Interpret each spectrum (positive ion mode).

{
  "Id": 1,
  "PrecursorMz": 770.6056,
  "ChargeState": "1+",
  "peaks": [[184.073, 30, "C5H15NO4P+"], [342.309, 1], [627.534, 2, "C41H71O4+ loss of C3H14NO3P"], [628.538, 3], [629.547, 40, "C41H73O4+ loss of C3H12NO3P"], [741.627, 1], [759.641, 24], [762.597, 3], [770.595, 100]]
}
Lipid: PC O-36:3 (C44H84NO7P, [M+H]+). Observed at 7.0 min.

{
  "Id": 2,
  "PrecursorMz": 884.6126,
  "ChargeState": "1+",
  "peaks": [[184.072, 18, "C5H15NO4P+"], [361.275, 1], [579.531, 1, "C37H71O4+"], [580.539, 2], [607.561, 3], [699.538, 2], [783.573, 4], [784.586, 1], [796.586, 30], [884.618, 100, "C52H87NO8P+ precursor"]]
}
Fragments are those of a phosphatidylcholine. Mass fits PC 44:9, C52H86NO8P, as [M+H]+. Observed at 6.4 min.

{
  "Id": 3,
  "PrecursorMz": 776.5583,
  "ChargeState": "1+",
  "peaks": [[361.275, 7, "C23H37O3+"], [387.290, 14, "C25H39O3+"], [390.278, 9], [609.524, 4], [635.540, 66, "C43H71O3+ loss of C2H8NO4P"], [750.546, 6, "C43H77NO7P+ loss of C2H2"], [776.560, 100, "C45H79NO7P+ precursor"]]
}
C45H79NO7P+; most likely C45H78NO7P as [M+H]+. No structure assigned. Confidence 0.94. Observed at 6.7 min.

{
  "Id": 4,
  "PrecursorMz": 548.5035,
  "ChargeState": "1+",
  "peaks": [[107.049, 7, "C7H7O+"], [149.059, 47, "C9H9O2+"], [163.111, 7, "C11H15O+"], [167.070, 27, "C9H11O3+"], [205.122, 4], [219.174, 3], [419.352, 90, "C27H47O3+ loss of C8H19N"], [475.416, 100, "C31H55O3+ loss of C4H11N"], [531.477, 14, "C35H63O3+ loss of NH3"], [548.506, 70, "C35H66NO3+ precursor"]]
}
Ion formula C35H66NO3+; adduct and structure open. Confidence 1.00. Observed at 8.1 min.

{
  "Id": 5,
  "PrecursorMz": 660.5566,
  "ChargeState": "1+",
  "peaks": [[267.210, 5, "C20H27+"], [285.219, 8], [341.305, 40, "C21H41O3+"], [359.258, 8, "C23H35O3+"], [601.518, 5, "C39H69O4+ loss of C2H5NO"], [625.516, 9, "C41H69O4+ loss of H2O + NH3"], [636.555, 7], [641.513, 100], [643.529, 16, "C41H71O5+ loss of NH3"], [660.557, 47, "C41H74NO5+ precursor"]]
}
DG 18:0_20:5, C41H70O5, [M+NH4]+; diacylglycerol by its class-specific fragments. Observed at 7.7 min.

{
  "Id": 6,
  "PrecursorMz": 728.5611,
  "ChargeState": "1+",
  "peaks": [[337.274, 5, "C21H37O3+"], [339.289, 43, "C21H39O3+"], [364.263, 2], [365.306, 4, "C23H41O3+"], [390.277, 21], [392.290, 2, "C20H43NO4P+"], [462.298, 3, "C23H45NO6P+"], [587.540, 15, "C39H71O3+ loss of C2H8NO4P"], [710.546, 2], [728.560, 100, "C41H79NO7P+ precursor"]]
}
C41H79NO7P+; most likely C41H78NO7P as [M+H]+. No structure assigned. Class: Glycerophospholipids. Confidence 0.98. Observed at 7.2 min.

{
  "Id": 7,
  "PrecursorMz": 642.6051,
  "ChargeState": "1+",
  "peaks": [[149.022, 8], [341.303, 17, "C21H41O3+"], [391.286, 6], [607.565, 100, "C39H75O4+ loss of H2O + NH3"], [642.602, 13, "C39H80NO5+ precursor"]]
}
Ion formula probably C39H80NO5+. Observed at 8.8 min.

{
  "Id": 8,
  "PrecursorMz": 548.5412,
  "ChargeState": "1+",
  "peaks": [[252.268, 6, "C17H34N+"], [264.268, 58, "C18H34N+"], [282.279, 9, "C18H36NO+"], [518.528, 3, "C35H68NO+ loss of CH2O"], [530.530, 9, "C36H68NO+ loss of H2O"], [535.335, 10], [548.539, 100, "C36H70NO2+ precursor"]]
}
Ion formula C36H70NO2+; adduct and structure open. Class: Sphingolipids. Confidence 1.00. Observed at 7.3 min.

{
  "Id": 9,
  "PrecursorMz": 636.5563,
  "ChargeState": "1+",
  "peaks": [[289.252, 19, "C20H33O+"], [313.274, 76, "C19H37O3+"], [363.289, 66, "C23H39O3+"], [413.266, 28], [449.339, 12], [478.390, 12, "C29H52NO4+ loss of C10H22O"], [532.530, 9], [601.518, 65, "C39H69O4+ loss of H2O + NH3"], [619.529, 46, "C39H71O5+ loss of NH3"], [636.557, 100, "C39H74NO5+ precursor"]]
}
diacylglycerol; DG 16:0_20:3; C39H70O5; [M+NH4]+. Observed at 7.7 min.

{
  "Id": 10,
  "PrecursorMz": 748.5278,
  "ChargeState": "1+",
  "peaks": [[184.073, 26, "C5H15NO4P+"], [185.076, 8], [313.275, 19, "C19H37O3+"], [359.259, 30, "C23H35O3+"], [361.275, 38, "C23H37O3+"], [388.262, 25], [390.278, 19], [599.505, 100], [607.509, 30, "C41H67O3+ loss of C2H8NO4P"], [740.532, 5]]
}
Ion formula C43H75NO7P+; adduct and structure open. Class: Glycerophospholipids. Confidence 0.98. Observed at 6.3 min.

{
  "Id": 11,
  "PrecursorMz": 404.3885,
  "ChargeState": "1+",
  "peaks": [[123.115, 4], [133.106, 4], [135.116, 11, "C10H15+"], [147.115, 12], [149.132, 5, "C11H17+"], [161.133, 6, "C12H17+"], [175.147, 5, "C13H19+"], [243.210, 6], [257.227, 5], [369.351, 100, "C27H45+ loss of H2O + NH3"]]
}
Ion formula C27H50NO+; adduct and structure open. Confidence 0.98. Observed at 6.0 min.

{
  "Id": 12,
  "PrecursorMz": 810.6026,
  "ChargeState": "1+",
  "peaks": [[184.073, 21, "C5H15NO4P+"], [671.613, 5], [751.530, 4], [758.223, 28], [760.224, 7], [760.587, 100, "C42H83NO8P+ loss of C4H2"], [761.228, 5], [810.601, 85, "C46H85NO8P+ precursor"]]
}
C46H85NO8P+; most likely C46H84NO8P as [M+H]+. No structure assigned. Class: Glycerophospholipids. Confidence 0.96. Observed at 8.6 min.

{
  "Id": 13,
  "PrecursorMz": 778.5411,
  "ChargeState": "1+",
  "peaks": [[184.074, 5], [339.290, 4], [579.536, 23, "C37H71O4+ loss of C7H6NO4P"], [625.520, 30, "C41H69O4+ loss of C3H8NO4P"], [637.521, 100, "C42H69O4+ loss of C2H8NO4P"], [766.567, 34], [778.542, 88, "C44H77NO8P+ precursor"]]
}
[M+H]+ of PE 39:6, C44H76NO8P (rule-based lipid annotation). Observed at 6.5 min.

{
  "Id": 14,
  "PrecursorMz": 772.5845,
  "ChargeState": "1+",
  "peaks": [[124.999, 2], [184.073, 51, "C5H15NO4P+"], [496.339, 2], [713.450, 2], [734.573, 18, "C40H81NO8P+ loss of C3H2"], [772.583, 100, "C43H83NO8P+ precursor"]]
}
Ion formula C43H83NO8P+; adduct and structure open. Class: Glycerophospholipids. Confidence 0.98. Observed at 6.4 min.

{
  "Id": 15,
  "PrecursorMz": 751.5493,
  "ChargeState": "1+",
  "peaks": [[184.073, 9], [579.535, 100, "C37H71O4+ loss of C3H9O6P"], [610.523, 4], [746.572, 45], [751.553, 13, "C40H80O10P+ precursor"]]
}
C40H80O10P+; most likely C40H79O10P as [M+H]+. No structure assigned. Class: Glycerophospholipids. Confidence 1.00. Observed at 6.4 min.

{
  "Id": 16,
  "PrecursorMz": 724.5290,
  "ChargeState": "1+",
  "peaks": [[203.179, 5, "C15H23+"], [266.284, 5, "C18H36N+"], [269.226, 4, "C20H29+"], [279.268, 6, "C19H35O+"], [361.273, 91, "C23H37O3+"], [364.260, 56, "C18H39NO4P+"], [484.283, 11, "C25H43NO6P+"], [583.508, 38, "C39H67O3+ loss of C2H8NO4P"], [706.519, 6, "C41H73NO6P+ loss of H2O"], [724.528, 100, "C41H75NO7P+ precursor"]]
}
Ion formula C41H75NO7P+; adduct and structure open. Class: Glycerophospholipids. Confidence 1.00. Observed at 6.6 min.

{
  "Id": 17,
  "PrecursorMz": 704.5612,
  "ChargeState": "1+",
  "peaks": [[307.299, 3, "C21H39O+"], [313.273, 55, "C19H37O3+"], [392.292, 34, "C20H43NO4P+"], [436.281, 5, "C21H43NO6P+"], [563.538, 18, "C37H71O3+ loss of C2H8NO4P"], [579.535, 7, "C37H71O4+ loss of C2H8NO3P"], [614.546, 3], [650.620, 5], [689.515, 4], [704.557, 100, "C39H79NO7P+ precursor"]]
}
C39H79NO7P+; most likely C39H78NO7P as [M+H]+. No structure assigned. Class: Glycerophospholipids. Confidence 0.99. Observed at 7.5 min.

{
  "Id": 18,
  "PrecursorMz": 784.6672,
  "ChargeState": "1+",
  "peaks": [[264.269, 28, "C18H34N+"], [309.279, 13, "C20H37O2+"], [385.275, 34], [586.592, 13, "C40H76NO+ loss of C6H14O7"], [591.497, 86], [604.605, 45, "C40H78NO2+ loss of C6H12O6"], [622.617, 8, "C40H80NO3+ loss of C6H10O5"], [642.540, 18], [643.605, 12, "C43H79O3+ loss of C3H11NO5"], [766.656, 100, "C46H88NO7+ loss of H2O"]]
}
C46H90NO8+; most likely C46H89NO8 as [M+H]+. No structure assigned. Class: Sphingolipids. Confidence 0.92. Observed at 7.9 min.

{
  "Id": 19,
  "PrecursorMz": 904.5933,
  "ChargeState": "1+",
  "peaks": [[341.306, 5, "C21H41O3+"], [627.535, 100, "C41H71O4+"], [856.589, 14], [887.567, 21, "C47H84O13P+ loss of NH3"], [904.593, 20, "C47H87NO13P+ precursor"]]
}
C47H87NO13P+; most likely C47H83O13P as [M+NH4]+. No structure assigned. Class: Glycerophospholipids. Confidence 0.99. Observed at 5.9 min.

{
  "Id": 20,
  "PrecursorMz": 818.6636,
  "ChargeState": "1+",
  "peaks": [[184.073, 21, "C5H15NO4P+"], [185.076, 2], [186.077, 1], [535.527, 1], [553.458, 14, "C30H66O6P+"], [630.577, 29], [633.587, 1], [760.587, 4, "C42H83NO8P+ loss of C4H10"], [818.670, 100, "C46H93NO8P+ precursor"]]
}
Lipid: PC 38:0 (C46H92NO8P, [M+H]+). Observed at 8.2 min.

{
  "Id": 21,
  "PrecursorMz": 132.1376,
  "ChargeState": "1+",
  "peaks": [[58.067, 12], [72.086, 3], [86.097, 61, "C5H12N+ loss of C2H6O"], [90.092, 3, "C4H12NO+ loss of C3H6"], [100.113, 2], [114.129, 5], [121.962, 2], [132.138, 100, "C7H18NO+ precursor"]]
}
C7H18NO+; most likely C7H17NO as [M+H]+. No structure assigned. Class: Organonitrogen compounds. Confidence 0.90. Observed at 8.8 min.

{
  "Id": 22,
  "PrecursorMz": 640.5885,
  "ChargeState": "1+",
  "peaks": [[339.290, 49, "C21H39O3+"], [341.306, 47, "C21H41O3+"], [605.552, 100, "C39H73O4+ loss of H2O + NH3"], [623.562, 9, "C39H75O5+ loss of NH3"], [640.589, 48, "C39H78NO5+ precursor"]]
}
Fragments are those of a diacylglycerol. Mass fits DG 18:0_18:1, C39H74O5, as [M+NH4]+. Observed at 8.4 min.

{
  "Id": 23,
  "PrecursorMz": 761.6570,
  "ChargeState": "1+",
  "peaks": [[184.073, 79, "C5H15NO4P+"], [185.075, 10], [413.307, 3], [578.581, 5], [605.551, 100], [740.629, 16], [758.574, 44]]
}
Lipid: SM 38:0;O2 (C43H89N2O6P, [M+H]+). Sum composition; the individual chains are not resolved. Observed at 7.3 min.

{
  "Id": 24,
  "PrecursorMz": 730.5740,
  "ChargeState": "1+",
  "peaks": [[307.299, 2, "C21H39O+"], [339.290, 44, "C21H39O3+"], [367.319, 1], [392.293, 24], [462.300, 3, "C23H45NO6P+"], [589.556, 13, "C39H73O3+ loss of C2H8NO4P"], [590.568, 5], [712.565, 2], [730.576, 100, "C41H81NO7P+ precursor"]]
}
Ion formula C41H81NO7P+; adduct and structure open. Class: Glycerophospholipids. Confidence 1.00. Observed at 7.6 min.

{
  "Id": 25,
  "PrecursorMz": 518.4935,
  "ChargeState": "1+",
  "peaks": [[159.068, 2], [250.252, 5, "C17H32N+"], [262.251, 75, "C18H32N+"], [280.263, 13, "C18H34NO+"], [381.300, 2], [500.480, 8, "C34H62NO+ loss of H2O"], [518.492, 100, "C34H64NO2+ precursor"]]
}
Ion formula C34H64NO2+; adduct and structure open. Confidence 1.00. Observed at 6.3 min.

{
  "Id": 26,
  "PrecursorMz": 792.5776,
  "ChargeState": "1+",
  "peaks": [[184.073, 18, "C5H15NO4P+"], [369.353, 10, "C27H45+"], [603.537, 100, "C39H71O4+ loss of C3H12NO6P"], [623.503, 29], [732.556, 89, "C40H79NO8P+ loss of C2H4O2"], [734.560, 12], [764.532, 38], [775.546, 13, "C42H80O10P+ loss of NH3"], [790.598, 19], [792.575, 24, "C42H83NO10P+ precursor"]]
}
Ion formula C42H83NO10P+; adduct and structure open. Class: Glycerophospholipids. Confidence 0.98. Observed at 6.0 min.

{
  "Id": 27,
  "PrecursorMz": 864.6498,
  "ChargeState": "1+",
  "peaks": [[184.073, 14, "C5H15NO4P+"], [185.075, 1], [628.536, 1], [752.530, 1], [811.636, 13], [861.891, 1], [864.647, 100, "C50H91NO8P+ precursor"]]
}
phosphatidylcholine; PC 42:5; C50H90NO8P; [M+H]+. Observed at 7.3 min.

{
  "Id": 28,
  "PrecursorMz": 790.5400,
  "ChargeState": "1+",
  "peaks": [[184.073, 15, "C5H15NO4P+"], [339.290, 8, "C21H39O3+"], [354.281, 6, "C24H36NO+"], [649.519, 100, "C43H69O4+ loss of C2H8NO4P"], [650.590, 8, "C44H76NO2+ loss of CHO6P"], [650.991, 10], [651.195, 10], [651.383, 9], [651.575, 8, "C44H75O3+ loss of CH2NO5P"], [790.544, 62, "C45H77NO8P+ precursor"]]
}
Level 4: C45H77NO8P+. Observed at 6.3 min.

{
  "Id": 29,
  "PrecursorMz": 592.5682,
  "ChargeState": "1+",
  "peaks": [[250.252, 5, "C17H32N+"], [262.252, 49, "C18H32N+"], [280.264, 8, "C18H34NO+"], [556.546, 11, "C38H70NO+ loss of 2 H2O"], [574.555, 100, "C38H72NO2+ loss of H2O"], [592.567, 25, "C38H74NO3+ precursor"]]
}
Ion formula C38H74NO3+; adduct and structure open. Confidence 1.00. Observed at 7.5 min.

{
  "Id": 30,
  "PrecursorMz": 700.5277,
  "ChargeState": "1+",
  "peaks": [[279.268, 2, "C19H35O+"], [337.274, 56, "C21H37O3+"], [364.261, 26], [460.279, 4, "C23H43NO6P+"], [559.508, 15, "C37H67O3+ loss of C2H8NO4P"], [700.527, 100, "C39H75NO7P+ precursor"]]
}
Ion formula C39H75NO7P+; adduct and structure open. Class: Glycerophospholipids. Confidence 1.00. Observed at 6.7 min.

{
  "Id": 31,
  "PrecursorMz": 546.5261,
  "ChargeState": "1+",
  "peaks": [[250.252, 6, "C17H32N+"], [262.254, 84, "C18H32N+"], [280.265, 12, "C18H34NO+"], [449.339, 4], [516.520, 5], [528.516, 8, "C36H66NO+ loss of H2O"], [546.526, 100, "C36H68NO2+ precursor"]]
}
Ion formula C36H68NO2+; adduct and structure open. Class: Fatty Acyls. Confidence 1.00. Observed at 7.0 min.

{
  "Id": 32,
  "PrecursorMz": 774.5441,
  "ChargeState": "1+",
  "peaks": [[385.273, 50], [390.276, 25], [508.282, 4, "C27H43NO6P+"], [627.534, 5, "C41H71O4+ loss of C4H6NO3P"], [633.523, 16, "C43H69O3+ loss of C2H8NO4P"], [756.531, 2, "C45H75NO6P+ loss of H2O"], [762.589, 3], [768.569, 6], [774.542, 100, "C45H77NO7P+ precursor"]]
}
Ion formula C45H77NO7P+; adduct and structure open. Class: Glycerophospholipids. Confidence 1.00. Observed at 6.6 min.

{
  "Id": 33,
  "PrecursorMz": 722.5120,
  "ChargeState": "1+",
  "peaks": [[184.073, 4, "C5H15NO4P+"], [262.254, 3], [359.259, 39, "C23H35O3+"], [364.262, 23], [482.267, 4, "C25H41NO6P+"], [518.496, 5], [581.493, 15, "C39H65O3+ loss of C2H8NO4P"], [692.561, 13], [704.499, 2, "C41H71NO6P+ loss of H2O"], [722.514, 100, "C41H73NO7P+ precursor"]]
}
Ion formula C41H73NO7P+; adduct and structure open. Class: Glycerophospholipids. Confidence 1.00. Observed at 6.3 min.

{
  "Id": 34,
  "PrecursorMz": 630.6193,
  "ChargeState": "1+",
  "peaks": [[262.253, 8, "C18H32N+"], [264.269, 65, "C18H34N+"], [282.279, 9, "C18H36NO+"], [301.141, 29], [534.529, 23], [579.535, 10], [586.595, 9, "C40H76NO+ loss of C2H4O"], [604.600, 100, "C40H78NO2+ loss of C2H2"], [622.615, 19], [630.622, 67, "C42H80NO2+ precursor"]]
}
Ion formula C42H80NO2+; adduct and structure open. Confidence 0.97. Observed at 8.5 min.

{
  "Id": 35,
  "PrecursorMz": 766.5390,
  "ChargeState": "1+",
  "peaks": [[184.073, 22, "C5H15NO4P+"], [339.290, 10, "C21H39O3+"], [364.263, 9, "C25H34NO+"], [385.276, 29], [607.514, 5], [625.519, 100, "C41H69O4+ loss of C2H8NO4P"], [748.531, 11, "C43H75NO7P+ loss of H2O"]]
}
Ion formula C43H77NO8P+; adduct and structure open. Confidence 1.00. Observed at 6.5 min.

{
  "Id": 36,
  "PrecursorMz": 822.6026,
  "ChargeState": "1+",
  "peaks": [[184.072, 5, "C5H15NO4P+"], [632.570, 12, "C37H79NO4P+ loss of C10H6O4"], [663.500, 6], [679.567, 70], [681.580, 67, "C45H77O4+ loss of C2H8NO4P"], [762.607, 8], [764.607, 3], [773.600, 23], [820.589, 61], [822.605, 100, "C47H85NO8P+ precursor"]]
}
Ion formula C47H85NO8P+; adduct and structure open. Class: Glycerophospholipids. Confidence 0.92. Observed at 7.4 min.

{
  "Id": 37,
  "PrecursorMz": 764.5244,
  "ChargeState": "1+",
  "peaks": [[184.072, 5, "C5H15NO4P+"], [337.273, 2], [339.289, 5, "C21H39O3+"], [369.351, 6, "C27H45+"], [571.467, 6], [623.504, 70, "C41H67O4+ loss of C2H8NO4P"], [695.465, 8, "C39H68O8P+ loss of C4H7N"], [754.537, 45], [764.533, 100]]
}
Level 4: C43H75NO8P+. Observed at 6.0 min.

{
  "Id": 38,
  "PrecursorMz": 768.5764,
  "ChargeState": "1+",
  "peaks": [[327.289, 13, "C20H39O3+"], [579.534, 100, "C37H71O4+ loss of C3H12NO6P"], [580.543, 16], [580.923, 23], [581.126, 11], [581.292, 30], [581.474, 22], [627.526, 10], [751.548, 23, "C40H80O10P+ loss of NH3"], [768.572, 25, "C40H83NO10P+ precursor"]]
}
Ion formula C40H83NO10P+; adduct and structure open. Confidence 0.99. Observed at 6.3 min.

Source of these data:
Source: Mus musculus
Sample metadata: material: retinal tissue; method: QTOF positive mode; sex: male; time: 1 year old
Study: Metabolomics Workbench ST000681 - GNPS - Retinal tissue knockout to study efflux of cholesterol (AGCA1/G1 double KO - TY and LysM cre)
